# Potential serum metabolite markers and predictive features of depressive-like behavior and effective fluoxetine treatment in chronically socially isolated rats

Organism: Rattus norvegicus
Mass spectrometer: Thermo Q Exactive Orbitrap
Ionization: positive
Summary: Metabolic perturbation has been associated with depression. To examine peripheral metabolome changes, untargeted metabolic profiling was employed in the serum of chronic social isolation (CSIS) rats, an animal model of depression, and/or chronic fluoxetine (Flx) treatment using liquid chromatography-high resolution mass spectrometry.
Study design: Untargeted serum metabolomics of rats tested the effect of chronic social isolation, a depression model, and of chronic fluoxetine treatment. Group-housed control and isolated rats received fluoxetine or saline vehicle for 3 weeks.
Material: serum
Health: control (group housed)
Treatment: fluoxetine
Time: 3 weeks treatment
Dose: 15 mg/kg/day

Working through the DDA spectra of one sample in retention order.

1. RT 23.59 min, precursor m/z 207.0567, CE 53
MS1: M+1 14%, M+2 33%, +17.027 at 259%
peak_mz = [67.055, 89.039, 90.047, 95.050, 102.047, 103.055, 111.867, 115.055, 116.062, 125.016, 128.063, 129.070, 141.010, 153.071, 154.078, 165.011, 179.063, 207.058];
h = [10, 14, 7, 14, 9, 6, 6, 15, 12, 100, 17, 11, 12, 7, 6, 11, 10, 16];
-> Composition C12H12ClO+; not identified further.
Assigned peaks: 67.055 = C5H7+ | 89.039 = C7H5+ | 95.050 = C6H7O+ | 103.055 = C8H7+ | 115.055 = C9H7+ | 116.062 = C9H8+• | 125.016 = C7H6Cl+ | 128.063 = C10H8+• | 129.070 = C10H9+ | 141.010 = C7H6ClO+ | 153.071 = C12H9+ | 165.011 = C9H6ClO+ | 179.063 = C11H12Cl+ | 207.058 = C12H12ClO+ precursor

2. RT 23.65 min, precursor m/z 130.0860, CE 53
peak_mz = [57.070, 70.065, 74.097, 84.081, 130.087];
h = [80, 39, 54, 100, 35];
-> Likely formula C6H11NO2 ([M+H]+, ion C6H12NO2+).
Candidates for C6H11NO2 [M+H]+, with the chance of each: 2-iminohexanoic acid, CCCCC(=N)C(=O)O: 0.04 | 2-imino-3-methylpentanoic acid, CCC(C)C(=N)C(=O)O: 0.04 | Pipecolic acid, O=C(O)C1CCCCN1: 0.03 | something else: 0.89
Assigned peaks: 57.070 = C4H9+ | 70.065 = C4H8N+ | 74.097 = C4H12N+ | 84.081 = C5H10N+ | 130.087 = C6H12NO2+ precursor

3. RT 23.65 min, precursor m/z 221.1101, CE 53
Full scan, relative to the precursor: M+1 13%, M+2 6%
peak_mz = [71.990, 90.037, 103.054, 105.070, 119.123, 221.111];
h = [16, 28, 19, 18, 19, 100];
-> Xylazine, Cc1cccc(C)c1NC1=NCCCS1; C12H16N2S, [M+H]+. No standard was run.
Candidates for C12H16N2S [M+H]+, with the chance of each: Xylazine, Cc1cccc(C)c1NC1=NCCCS1: 0.92 | something else: 0.08
Assigned peaks: 71.990 = C2H2NS+ | 90.037 = C3H8NS+ | 103.054 = C8H7+ | 105.070 = C8H9+ (piece *c1c(C)cccc1C) | 221.111 = C12H17N2S+ precursor

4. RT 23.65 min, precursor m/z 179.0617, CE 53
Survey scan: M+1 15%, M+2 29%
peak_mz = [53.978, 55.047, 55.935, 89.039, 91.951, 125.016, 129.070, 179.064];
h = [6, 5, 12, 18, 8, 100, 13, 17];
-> Composition C11H12Cl+; not identified further.
Assigned peaks: 89.039 = C7H5+ | 125.016 = C7H6Cl+ | 129.070 = C10H9+ | 179.064 = C11H12Cl+ precursor

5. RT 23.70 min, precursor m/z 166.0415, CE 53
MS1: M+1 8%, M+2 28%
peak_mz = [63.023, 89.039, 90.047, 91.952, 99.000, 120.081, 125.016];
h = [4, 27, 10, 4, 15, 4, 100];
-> Composition C9H9ClN+; not identified further.
Assigned peaks: 89.039 = C7H5+ | 90.047 = C7H6+• | 99.000 = C5H4Cl+ | 125.016 = C7H6Cl+

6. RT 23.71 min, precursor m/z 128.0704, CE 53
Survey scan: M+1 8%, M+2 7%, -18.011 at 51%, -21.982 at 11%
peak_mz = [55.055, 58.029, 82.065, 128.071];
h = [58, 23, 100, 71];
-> Composition C6H10NO2+; not identified further.
Candidates for C6H9NO2 [M+H]+, with the chance of each: 2,3,4,5-tetrahydropyridine-2-carboxylic acid, O=C(O)C1CCCC=N1: 0.23 | 4-Methylene-proline, C=C1CNC(C(=O)O)C1: 0.07 | 3-azabicyclo[3.1.0]hexane-2-carboxylic acid, O=C(O)C1NCC2CC21: 0.06 | something else: 0.64
Assigned peaks: 55.055 = C4H7+ | 58.029 = C2H4NO+ | 82.065 = C5H8N+ | 128.071 = C6H10NO2+ precursor

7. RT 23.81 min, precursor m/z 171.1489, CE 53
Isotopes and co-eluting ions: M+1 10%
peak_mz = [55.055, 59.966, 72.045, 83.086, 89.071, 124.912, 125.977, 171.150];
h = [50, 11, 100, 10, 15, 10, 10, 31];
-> Likely formula C9H18N2O ([M+H]+, ion C9H19N2O+).
Candidates for C9H18N2O [M+H]+, with the chance of each: 3-Cyclohexyl-1,1-dimethylurea, CN(C)C(=O)NC1CCCCC1: 0.39 | something else: 0.61
Assigned peaks: 55.055 = C4H7+ | 72.045 = C3H6NO+ | 83.086 = C6H11+ | 89.071 = C3H9N2O+ | 171.150 = C9H19N2O+ precursor

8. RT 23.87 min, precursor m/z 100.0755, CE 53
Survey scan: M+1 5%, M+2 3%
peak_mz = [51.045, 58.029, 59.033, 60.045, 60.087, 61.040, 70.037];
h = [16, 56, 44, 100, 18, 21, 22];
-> Composition C5H10NO+; not identified further.
Assigned peaks: 58.029 = C2H4NO+ | 60.045 = C2H6NO+

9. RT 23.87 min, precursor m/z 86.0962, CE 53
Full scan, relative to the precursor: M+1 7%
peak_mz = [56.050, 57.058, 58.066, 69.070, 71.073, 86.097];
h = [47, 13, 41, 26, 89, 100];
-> Composition C5H12N+; not identified further.
Assigned peaks: 56.050 = C3H6N+ | 58.066 = C3H8N+ | 69.070 = C5H9+ | 86.097 = C5H12N+ precursor

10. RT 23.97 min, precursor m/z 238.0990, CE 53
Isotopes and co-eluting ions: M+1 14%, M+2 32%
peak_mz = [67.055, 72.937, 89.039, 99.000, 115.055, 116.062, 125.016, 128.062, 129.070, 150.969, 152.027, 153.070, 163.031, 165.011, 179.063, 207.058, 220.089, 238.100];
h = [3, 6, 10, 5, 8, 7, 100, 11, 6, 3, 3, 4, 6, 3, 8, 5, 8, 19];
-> Ketamine, C13H16ClNO, [M+H]+, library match (level 2). SMILES CNC1(c2ccccc2Cl)CCCCC1=O.
Assigned peaks: 67.055 = C5H7+ | 89.039 = C7H5+ | 99.000 = C5H4Cl+ | 115.055 = C9H7+ | 125.016 = C7H6Cl+ chlorobenzyl | 128.062 = C10H8+• | 129.070 = C10H9+ | 152.027 = C8H7ClN+ | 163.031 = C10H8Cl+ | 165.011 = C9H6ClO+ | 238.100 = C13H17ClNO+ precursor

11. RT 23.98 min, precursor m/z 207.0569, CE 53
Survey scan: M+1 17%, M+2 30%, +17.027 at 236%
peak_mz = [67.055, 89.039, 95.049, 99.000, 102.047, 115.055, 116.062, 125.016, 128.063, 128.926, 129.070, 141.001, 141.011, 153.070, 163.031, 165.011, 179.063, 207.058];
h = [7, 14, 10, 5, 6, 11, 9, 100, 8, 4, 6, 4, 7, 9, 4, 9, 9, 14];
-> Composition C12H12ClO+; not identified further.
Candidates for C12H13ClO2 [M+H-H2O]+, with the chance of each: 2-(2-chlorophenyl)-2-hydroxycyclohexan-1-one, O=C1CCCCC1(O)c1ccccc1Cl: 0.15 | something else: 0.85
Assigned peaks: 67.055 = C5H7+ | 89.039 = C7H5+ | 95.049 = C6H7O+ | 99.000 = C5H4Cl+ | 115.055 = C9H7+ | 125.016 = C7H6Cl+ | 129.070 = C10H9+ | 141.011 = C7H6ClO+ | 153.070 = C12H9+ | 163.031 = C10H8Cl+ | 165.011 = C9H6ClO+ | 179.063 = C11H12Cl+ | 207.058 = C12H12ClO+ precursor

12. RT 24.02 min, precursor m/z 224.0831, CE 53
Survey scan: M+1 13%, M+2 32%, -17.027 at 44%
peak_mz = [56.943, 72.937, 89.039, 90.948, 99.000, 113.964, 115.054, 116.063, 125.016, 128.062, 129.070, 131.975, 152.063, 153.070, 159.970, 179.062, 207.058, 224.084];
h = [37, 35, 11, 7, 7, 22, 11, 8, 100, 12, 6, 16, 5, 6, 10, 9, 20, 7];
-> Composition C12H15ClNO+; not identified further.
Assigned peaks: 89.039 = C7H5+ | 99.000 = C5H4Cl+ | 115.054 = C9H7+ | 125.016 = C7H6Cl+ | 128.062 = C10H8+• | 129.070 = C10H9+ | 179.062 = C11H12Cl+ | 207.058 = C12H12ClO+ | 224.084 = C12H15ClNO+ precursor

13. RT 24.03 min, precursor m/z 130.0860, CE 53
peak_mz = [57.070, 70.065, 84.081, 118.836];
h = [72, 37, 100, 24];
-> Composition C6H12NO2+; not identified further.
Assigned peaks: 57.070 = C4H9+ | 70.065 = C4H8N+ | 84.081 = C5H10N+

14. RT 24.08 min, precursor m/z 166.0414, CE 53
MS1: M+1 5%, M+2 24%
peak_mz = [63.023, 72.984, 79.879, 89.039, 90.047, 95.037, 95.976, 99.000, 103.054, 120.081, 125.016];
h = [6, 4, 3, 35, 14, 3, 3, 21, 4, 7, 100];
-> Composition C9H9ClN+; not identified further. Class: Benzene and substituted derivatives.
Assigned peaks: 63.023 = C5H3+ | 89.039 = C7H5+ | 90.047 = C7H6+• | 99.000 = C5H4Cl+ | 103.054 = C8H7+ | 125.016 = C7H6Cl+

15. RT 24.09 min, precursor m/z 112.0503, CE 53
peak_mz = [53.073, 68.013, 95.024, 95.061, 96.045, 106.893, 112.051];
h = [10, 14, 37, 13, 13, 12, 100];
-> Likely formula C4H5N3O ([M+H]+, ion C4H6N3O+).
Candidates for C4H5N3O [M+H]+, with the chance of each: Cytosine, N=c1ccnc(O)[nH]1: 0.30 | something else: 0.70
Assigned peaks: 68.013 = C3H2NO+ | 95.024 = C4H3N2O+ | 112.051 = C4H6N3O+ precursor

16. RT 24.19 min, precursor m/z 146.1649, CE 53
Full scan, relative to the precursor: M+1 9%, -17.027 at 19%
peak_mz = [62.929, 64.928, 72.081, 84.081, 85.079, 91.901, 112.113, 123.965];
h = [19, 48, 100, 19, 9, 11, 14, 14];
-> Level 2: spermidine | C7H19N3 | [M+H]+ | NCCCCNCCCN.
Assigned peaks: 72.081 = C4H10N+ (piece *CCCCN)

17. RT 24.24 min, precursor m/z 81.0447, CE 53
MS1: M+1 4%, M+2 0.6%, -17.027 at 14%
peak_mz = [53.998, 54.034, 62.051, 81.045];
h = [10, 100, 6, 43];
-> Likely formula C4H4N2 ([M+H]+, ion C4H5N2+).
Candidates for C4H4N2 [M+H]+, with the chance of each: Pyrimidine, c1cncnc1: 0.37 | Pyrazine, c1cnccn1: 0.22 | Pyridazine, c1ccnnc1: 0.08 | something else: 0.33
Assigned peaks: 54.034 = C3H4N+ | 81.045 = C4H5N2+ precursor

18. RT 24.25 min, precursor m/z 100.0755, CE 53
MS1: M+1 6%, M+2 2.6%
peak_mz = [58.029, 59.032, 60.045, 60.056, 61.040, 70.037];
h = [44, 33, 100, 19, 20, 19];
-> Composition C5H10NO+; not identified further.
Assigned peaks: 58.029 = C2H4NO+ | 60.045 = C2H6NO+

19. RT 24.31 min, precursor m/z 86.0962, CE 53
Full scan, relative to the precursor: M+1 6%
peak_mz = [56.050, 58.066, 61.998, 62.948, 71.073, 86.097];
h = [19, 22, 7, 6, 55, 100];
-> Composition C5H12N+; not identified further.
Assigned peaks: 56.050 = C3H6N+ | 58.066 = C3H8N+ | 86.097 = C5H12N+ precursor

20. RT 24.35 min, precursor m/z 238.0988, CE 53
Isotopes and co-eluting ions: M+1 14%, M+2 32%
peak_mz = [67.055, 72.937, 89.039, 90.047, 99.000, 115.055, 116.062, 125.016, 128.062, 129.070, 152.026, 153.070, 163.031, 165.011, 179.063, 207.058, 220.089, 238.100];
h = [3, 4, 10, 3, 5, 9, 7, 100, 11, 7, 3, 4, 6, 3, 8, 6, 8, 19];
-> [M+H]+, C13H16ClNO, CNC1(c2ccccc2Cl)CCCCC1=O, Ketamine [level 2].
Assigned peaks: 67.055 = C5H7+ | 89.039 = C7H5+ | 99.000 = C5H4Cl+ | 115.055 = C9H7+ | 125.016 = C7H6Cl+ chlorobenzyl | 128.062 = C10H8+• | 129.070 = C10H9+ | 152.026 = C8H7ClN+ | 163.031 = C10H8Cl+ | 165.011 = C9H6ClO+ | 238.100 = C13H17ClNO+ precursor

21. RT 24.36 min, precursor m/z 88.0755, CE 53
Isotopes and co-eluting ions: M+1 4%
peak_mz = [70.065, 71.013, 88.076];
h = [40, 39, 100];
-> Likely formula C4H9NO ([M+H]+, ion C4H10NO+).
Candidates for C4H9NO [M+H]+, with the chance of each: 2-(1-Aziridinyl)ethanol, OCCN1CC1: 0.17 | pyrrolidin-3-ol, OC1CCNC1: 0.06 | Morpholine, C1COCCN1: 0.06 | 3-aminobutan-2-one, CC(=O)C(C)N: 0.04 | something else: 0.67
Assigned peaks: 70.065 = C4H8N+ | 88.076 = C4H10NO+ precursor

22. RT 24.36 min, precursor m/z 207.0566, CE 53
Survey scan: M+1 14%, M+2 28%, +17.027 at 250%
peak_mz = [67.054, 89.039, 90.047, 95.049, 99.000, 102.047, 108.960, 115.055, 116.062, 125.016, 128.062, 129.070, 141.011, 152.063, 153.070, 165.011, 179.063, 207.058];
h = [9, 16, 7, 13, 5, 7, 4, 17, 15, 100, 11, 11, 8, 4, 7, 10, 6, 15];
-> Composition C12H12ClO+; not identified further.
Assigned peaks: 67.054 = C5H7+ | 89.039 = C7H5+ | 95.049 = C6H7O+ | 99.000 = C5H4Cl+ | 115.055 = C9H7+ | 116.062 = C9H8+• | 125.016 = C7H6Cl+ | 128.062 = C10H8+• | 129.070 = C10H9+ | 141.011 = C7H6ClO+ | 153.070 = C12H9+ | 165.011 = C9H6ClO+ | 179.063 = C11H12Cl+ | 207.058 = C12H12ClO+ precursor

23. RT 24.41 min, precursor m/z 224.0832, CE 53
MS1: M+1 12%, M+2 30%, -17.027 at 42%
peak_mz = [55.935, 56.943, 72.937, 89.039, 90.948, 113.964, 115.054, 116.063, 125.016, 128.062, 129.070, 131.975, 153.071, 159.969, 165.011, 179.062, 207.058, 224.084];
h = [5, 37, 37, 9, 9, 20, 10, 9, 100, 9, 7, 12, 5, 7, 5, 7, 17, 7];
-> Composition C12H15ClNO+; not identified further. Class: Benzene and substituted derivatives.
Assigned peaks: 89.039 = C7H5+ | 115.054 = C9H7+ | 125.016 = C7H6Cl+ | 129.070 = C10H9+ | 165.011 = C9H6ClO+ | 179.062 = C11H12Cl+ | 207.058 = C12H12ClO+ | 224.084 = C12H15ClNO+ precursor

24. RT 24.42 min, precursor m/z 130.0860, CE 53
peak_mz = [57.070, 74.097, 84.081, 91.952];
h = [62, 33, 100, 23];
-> Composition C6H12NO2+; not identified further.
Candidates for C6H11NO2 [M+H]+, with the chance of each: Pipecolic acid, O=C(O)C1CCCCN1: 0.27 | something else: 0.73
Assigned peaks: 57.070 = C4H9+ | 74.097 = C4H12N+ | 84.081 = C5H10N+

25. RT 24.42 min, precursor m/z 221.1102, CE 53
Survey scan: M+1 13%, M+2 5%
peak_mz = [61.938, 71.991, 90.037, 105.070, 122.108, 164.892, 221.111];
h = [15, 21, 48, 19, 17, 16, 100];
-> [M+H]+ of C12H16N2S: Xylazine, Cc1cccc(C)c1NC1=NCCCS1, or an isomer much like it. Class: Benzene and substituted derivatives.
Candidates for C12H16N2S [M+H]+, with the chance of each: Xylazine, Cc1cccc(C)c1NC1=NCCCS1: 0.44 | something else: 0.56
Assigned peaks: 71.991 = C2H2NS+ | 90.037 = C3H8NS+ | 105.070 = C8H9+ | 221.111 = C12H17N2S+ precursor

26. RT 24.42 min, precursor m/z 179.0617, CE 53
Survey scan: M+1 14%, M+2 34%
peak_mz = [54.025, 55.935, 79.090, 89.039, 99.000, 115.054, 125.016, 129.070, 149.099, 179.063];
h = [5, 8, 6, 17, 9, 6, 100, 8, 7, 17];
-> Composition C11H12Cl+; not identified further.
Assigned peaks: 89.039 = C7H5+ | 99.000 = C5H4Cl+ | 115.054 = C9H7+ | 125.016 = C7H6Cl+ | 129.070 = C10H9+ | 179.063 = C11H12Cl+ precursor

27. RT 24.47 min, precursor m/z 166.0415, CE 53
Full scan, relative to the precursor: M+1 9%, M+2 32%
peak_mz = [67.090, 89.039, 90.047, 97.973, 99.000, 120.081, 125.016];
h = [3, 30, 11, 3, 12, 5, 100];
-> Composition C9H9ClN+; not identified further.
Assigned peaks: 89.039 = C7H5+ | 90.047 = C7H6+• | 99.000 = C5H4Cl+ | 125.016 = C7H6Cl+

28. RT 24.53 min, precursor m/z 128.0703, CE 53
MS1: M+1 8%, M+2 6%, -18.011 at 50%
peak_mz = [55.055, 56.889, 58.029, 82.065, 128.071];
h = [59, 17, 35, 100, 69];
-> Composition C6H10NO2+; not identified further.
Candidates for C6H9NO2 [M+H]+, with the chance of each: 2,3,4,5-tetrahydropyridine-2-carboxylic acid, O=C(O)C1CCCC=N1: 0.24 | 4-Methylene-proline, C=C1CNC(C(=O)O)C1: 0.11 | 3-azabicyclo[3.1.0]hexane-2-carboxylic acid, O=C(O)C1NCC2CC21: 0.04 | something else: 0.61
Assigned peaks: 55.055 = C4H7+ | 58.029 = C2H4NO+ | 82.065 = C5H8N+ | 128.071 = C6H10NO2+ precursor

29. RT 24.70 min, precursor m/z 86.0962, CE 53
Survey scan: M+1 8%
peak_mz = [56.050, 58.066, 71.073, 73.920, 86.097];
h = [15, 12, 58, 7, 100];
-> Composition C5H12N+; not identified further.
Assigned peaks: 56.050 = C3H6N+ | 58.066 = C3H8N+ | 86.097 = C5H12N+ precursor
